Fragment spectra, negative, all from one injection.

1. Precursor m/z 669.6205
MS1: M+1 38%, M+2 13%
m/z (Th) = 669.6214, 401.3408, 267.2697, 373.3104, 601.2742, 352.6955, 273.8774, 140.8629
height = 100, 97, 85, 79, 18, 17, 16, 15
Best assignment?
Unassigned. tR 880 s. CE 25.

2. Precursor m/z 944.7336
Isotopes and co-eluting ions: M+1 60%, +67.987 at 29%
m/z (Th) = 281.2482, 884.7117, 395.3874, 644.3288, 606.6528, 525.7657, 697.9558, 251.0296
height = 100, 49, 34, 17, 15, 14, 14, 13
ion = C18H33O2-, C51H99NO8P- loss of C2H4O2, -, -, -, -, -, -
Identity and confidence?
Level 3: PC 18:1_26:0 | C52H102NO8P | [M+HCOO]-. Chain lengths come from the fragments; sn-positions and double-bond positions are open. tR 885 s. CE 25.

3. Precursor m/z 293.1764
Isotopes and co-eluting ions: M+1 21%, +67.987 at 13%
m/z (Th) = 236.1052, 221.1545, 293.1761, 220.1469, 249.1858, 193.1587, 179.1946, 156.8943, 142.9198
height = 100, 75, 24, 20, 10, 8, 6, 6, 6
ion = C13H16O4-•, C14H21O2- loss of C3H4O2, precursor, C14H20O2-•, C16H25O2- loss of CO2, -, -, -, -
Which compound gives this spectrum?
C17H25O4-; most likely C17H26O4 as [M-H]-. No structure assigned. tR 887 s. CE 25.
Chance of each structure for C17H26O4 [M-H]-: CC(C)(C)C1=CC(O)(CCC(=O)O)C=C(C(C)(C)C)C1=O 0.36; CCOC(=O)C1=CC(O)(C(C)(C)C)C(=O)C(C(C)(C)C)=C1 0.04; (3,5-ditert-butyl-4-hydroxyphenyl) 3-hydroxypropanoate, CC(C)(C)c1cc(OC(=O)CCO)cc(C(C)(C)C)c1O 0.04; other 0.56

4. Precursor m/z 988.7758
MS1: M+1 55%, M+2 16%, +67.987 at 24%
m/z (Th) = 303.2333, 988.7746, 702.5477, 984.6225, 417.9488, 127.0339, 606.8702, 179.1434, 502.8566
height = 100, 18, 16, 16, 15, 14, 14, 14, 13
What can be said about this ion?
Unassigned. tR 888 s. CE 25.

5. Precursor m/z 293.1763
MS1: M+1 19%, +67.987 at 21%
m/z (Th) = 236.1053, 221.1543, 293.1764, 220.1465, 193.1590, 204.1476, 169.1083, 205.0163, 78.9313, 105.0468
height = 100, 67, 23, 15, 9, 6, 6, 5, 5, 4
ion = C13H16O4-•, C14H21O2- loss of C3H4O2, precursor, C14H20O2-•, C13H21O- loss of C4H4O3, -, -, -, -, -
Which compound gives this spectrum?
C17H25O4-; most likely C17H26O4 as [M-H]-. No structure assigned. tR 895 s. CE 25.
Chance of each structure for C17H26O4 [M-H]-: CC(C)(C)C1=CC(O)(CCC(=O)O)C=C(C(C)(C)C)C1=O 0.36; CCOC(=O)C1=CC(O)(C(C)(C)C)C(=O)C(C(C)(C)C)=C1 0.04; (3,5-ditert-butyl-4-hydroxyphenyl) 3-hydroxypropanoate, CC(C)(C)c1cc(OC(=O)CCO)cc(C(C)(C)C)c1O 0.04; other 0.56

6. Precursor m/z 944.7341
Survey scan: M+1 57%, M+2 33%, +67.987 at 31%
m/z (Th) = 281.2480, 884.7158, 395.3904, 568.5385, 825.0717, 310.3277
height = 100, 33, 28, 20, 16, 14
ion = C18H33O2-, -, C26H51O2-, -, -, -
Best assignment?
Head-group and chain ions give phosphatidylcholine: PC 18:1_26:0, C52H102NO8P, [M+HCOO]-. Double-bond positions are not determined. tR 902 s. CE 25.

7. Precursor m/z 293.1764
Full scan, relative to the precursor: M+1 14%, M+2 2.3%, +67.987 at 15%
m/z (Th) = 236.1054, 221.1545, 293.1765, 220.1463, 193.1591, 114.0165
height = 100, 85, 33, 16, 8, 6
ion = C13H16O4-•, C14H21O2- loss of C3H4O2, precursor, C14H20O2-•, C13H21O- loss of C4H4O3, -
Annotation?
C17H25O4-; most likely C17H26O4 as [M-H]-. No structure assigned. tR 903 s. CE 25.
Chance of each structure for C17H26O4 [M-H]-: CC(C)(C)C1=CC(O)(CCC(=O)O)C=C(C(C)(C)C)C1=O 0.37; CCOC(=O)C1=CC(O)(C(C)(C)C)C(=O)C(C(C)(C)C)=C1 0.04; (3,5-ditert-butyl-4-hydroxyphenyl) 3-hydroxypropanoate, CC(C)(C)c1cc(OC(=O)CCO)cc(C(C)(C)C)c1O 0.04; other 0.55

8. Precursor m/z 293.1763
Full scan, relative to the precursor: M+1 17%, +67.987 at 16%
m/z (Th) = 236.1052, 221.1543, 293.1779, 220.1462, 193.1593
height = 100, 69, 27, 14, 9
ion = C13H16O4-•, C14H21O2- loss of C3H4O2, precursor, C14H20O2-•, C13H21O- loss of C4H4O3
What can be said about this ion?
C17H25O4-; most likely C17H26O4 as [M-H]-. No structure assigned. tR 912 s. CE 25.
Chance of each structure for C17H26O4 [M-H]-: CC(C)(C)C1=CC(O)(CCC(=O)O)C=C(C(C)(C)C)C1=O 0.37; CCOC(=O)C1=CC(O)(C(C)(C)C)C(=O)C(C(C)(C)C)=C1 0.04; (3,5-ditert-butyl-4-hydroxyphenyl) 3-hydroxypropanoate, CC(C)(C)c1cc(OC(=O)CCO)cc(C(C)(C)C)c1O 0.04; other 0.55

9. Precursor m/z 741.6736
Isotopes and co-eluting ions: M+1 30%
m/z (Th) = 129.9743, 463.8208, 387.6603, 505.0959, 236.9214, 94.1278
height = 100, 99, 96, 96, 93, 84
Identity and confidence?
Not annotated. tR 912 s. CE 25.

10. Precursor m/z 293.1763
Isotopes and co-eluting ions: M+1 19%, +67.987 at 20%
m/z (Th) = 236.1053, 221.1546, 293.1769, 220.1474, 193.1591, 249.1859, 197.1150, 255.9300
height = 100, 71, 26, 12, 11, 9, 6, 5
ion = C13H16O4-•, C14H21O2- loss of C3H4O2, precursor, C14H20O2-•, C13H21O- loss of C4H4O3, C16H25O2- loss of CO2, -, -
What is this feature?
Ion formula C17H25O4-; adduct and structure open. tR 920 s. CE 25.

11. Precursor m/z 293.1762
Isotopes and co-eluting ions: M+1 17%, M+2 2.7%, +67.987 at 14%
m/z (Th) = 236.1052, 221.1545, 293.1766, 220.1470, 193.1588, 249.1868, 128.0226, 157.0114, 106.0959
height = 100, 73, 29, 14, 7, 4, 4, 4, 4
ion = C13H16O4-•, C14H21O2- loss of C3H4O2, precursor, C14H20O2-•, C13H21O- loss of C4H4O3, C16H25O2- loss of CO2, -, -, -
Annotation?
C17H25O4-; most likely C17H26O4 as [M-H]-. No structure assigned. tR 928 s. CE 25.
Chance of each structure for C17H26O4 [M-H]-: CC(C)(C)C1=CC(O)(CCC(=O)O)C=C(C(C)(C)C)C1=O 0.36; CCOC(=O)C1=CC(O)(C(C)(C)C)C(=O)C(C(C)(C)C)=C1 0.04; (3,5-ditert-butyl-4-hydroxyphenyl) 3-hydroxypropanoate, CC(C)(C)c1cc(OC(=O)CCO)cc(C(C)(C)C)c1O 0.04; other 0.56

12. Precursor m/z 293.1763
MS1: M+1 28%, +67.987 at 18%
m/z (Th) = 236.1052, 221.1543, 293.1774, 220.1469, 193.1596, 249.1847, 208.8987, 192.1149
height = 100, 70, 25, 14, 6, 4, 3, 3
ion = C13H16O4-•, C14H21O2- loss of C3H4O2, precursor, C14H20O2-•, C13H21O- loss of C4H4O3, -, -, -
Annotation?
Ion formula C17H25O4-; adduct and structure open. tR 936 s. CE 25.

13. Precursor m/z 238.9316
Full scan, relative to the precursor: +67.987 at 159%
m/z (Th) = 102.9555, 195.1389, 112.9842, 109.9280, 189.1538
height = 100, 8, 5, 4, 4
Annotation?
No confident match or formula. tR 937 s. CE 25.

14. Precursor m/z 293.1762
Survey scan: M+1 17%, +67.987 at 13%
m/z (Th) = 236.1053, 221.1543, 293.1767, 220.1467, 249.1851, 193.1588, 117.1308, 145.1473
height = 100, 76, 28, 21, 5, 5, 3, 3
ion = C13H16O4-•, C14H21O2- loss of C3H4O2, precursor, C14H20O2-•, C16H25O2- loss of CO2, C13H21O- loss of C4H4O3, -, -
Which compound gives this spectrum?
C17H25O4-; most likely C17H26O4 as [M-H]-. No structure assigned. tR 942 s. CE 25.
Chance of each structure for C17H26O4 [M-H]-: CC(C)(C)C1=CC(O)(CCC(=O)O)C=C(C(C)(C)C)C1=O 0.37; CCOC(=O)C1=CC(O)(C(C)(C)C)C(=O)C(C(C)(C)C)=C1 0.04; (3,5-ditert-butyl-4-hydroxyphenyl) 3-hydroxypropanoate, CC(C)(C)c1cc(OC(=O)CCO)cc(C(C)(C)C)c1O 0.04; other 0.55

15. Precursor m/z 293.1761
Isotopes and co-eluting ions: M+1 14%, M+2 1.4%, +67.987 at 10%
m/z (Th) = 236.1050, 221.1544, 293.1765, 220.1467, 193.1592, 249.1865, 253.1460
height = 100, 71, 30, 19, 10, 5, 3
ion = C13H16O4-•, C14H21O2- loss of C3H4O2, precursor, C14H20O2-•, C13H21O- loss of C4H4O3, C16H25O2- loss of CO2, -
Annotation?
C17H25O4-; most likely C17H26O4 as [M-H]-. No structure assigned. tR 949 s. CE 25.
Chance of each structure for C17H26O4 [M-H]-: CC(C)(C)C1=CC(O)(CCC(=O)O)C=C(C(C)(C)C)C1=O 0.37; CCOC(=O)C1=CC(O)(C(C)(C)C)C(=O)C(C(C)(C)C)=C1 0.04; (3,5-ditert-butyl-4-hydroxyphenyl) 3-hydroxypropanoate, CC(C)(C)c1cc(OC(=O)CCO)cc(C(C)(C)C)c1O 0.04; other 0.55

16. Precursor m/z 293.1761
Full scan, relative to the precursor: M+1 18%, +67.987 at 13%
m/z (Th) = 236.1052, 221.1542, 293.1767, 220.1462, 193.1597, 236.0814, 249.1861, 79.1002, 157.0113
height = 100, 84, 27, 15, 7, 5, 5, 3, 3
ion = C13H16O4-•, C14H21O2- loss of C3H4O2, precursor, C14H20O2-•, C13H21O- loss of C4H4O3, -, C16H25O2- loss of CO2, -, -
What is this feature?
Ion formula C17H25O4-; adduct and structure open. tR 955 s. CE 25.

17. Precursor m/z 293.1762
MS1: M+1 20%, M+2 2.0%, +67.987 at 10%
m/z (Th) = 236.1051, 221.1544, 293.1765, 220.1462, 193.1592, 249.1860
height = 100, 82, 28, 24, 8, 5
ion = C13H16O4-•, C14H21O2- loss of C3H4O2, precursor, C14H20O2-•, C13H21O- loss of C4H4O3, C16H25O2- loss of CO2
Annotation?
Ion formula C17H25O4-; adduct and structure open. tR 962 s. CE 25.

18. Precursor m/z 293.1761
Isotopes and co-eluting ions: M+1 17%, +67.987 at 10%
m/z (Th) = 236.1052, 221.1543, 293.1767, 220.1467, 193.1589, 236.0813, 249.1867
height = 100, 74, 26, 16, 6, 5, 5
ion = C13H16O4-•, C14H21O2- loss of C3H4O2, precursor, C14H20O2-•, C13H21O- loss of C4H4O3, -, C16H25O2- loss of CO2
Which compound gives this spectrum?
Ion formula C17H25O4-; adduct and structure open. tR 968 s. CE 25.

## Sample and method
Sample origin: Homo sapiens
MS platform: Thermo Q Exactive Orbitrap
Genotype: STBD1 knockdown (shSTBD1)
Material: renal cancer cells
Medium: DMEM with 10% fetal bovine serum
Strain: RCC4
Method: negative ion mode
Extract: methanol-chloroform lipid extraction
Title: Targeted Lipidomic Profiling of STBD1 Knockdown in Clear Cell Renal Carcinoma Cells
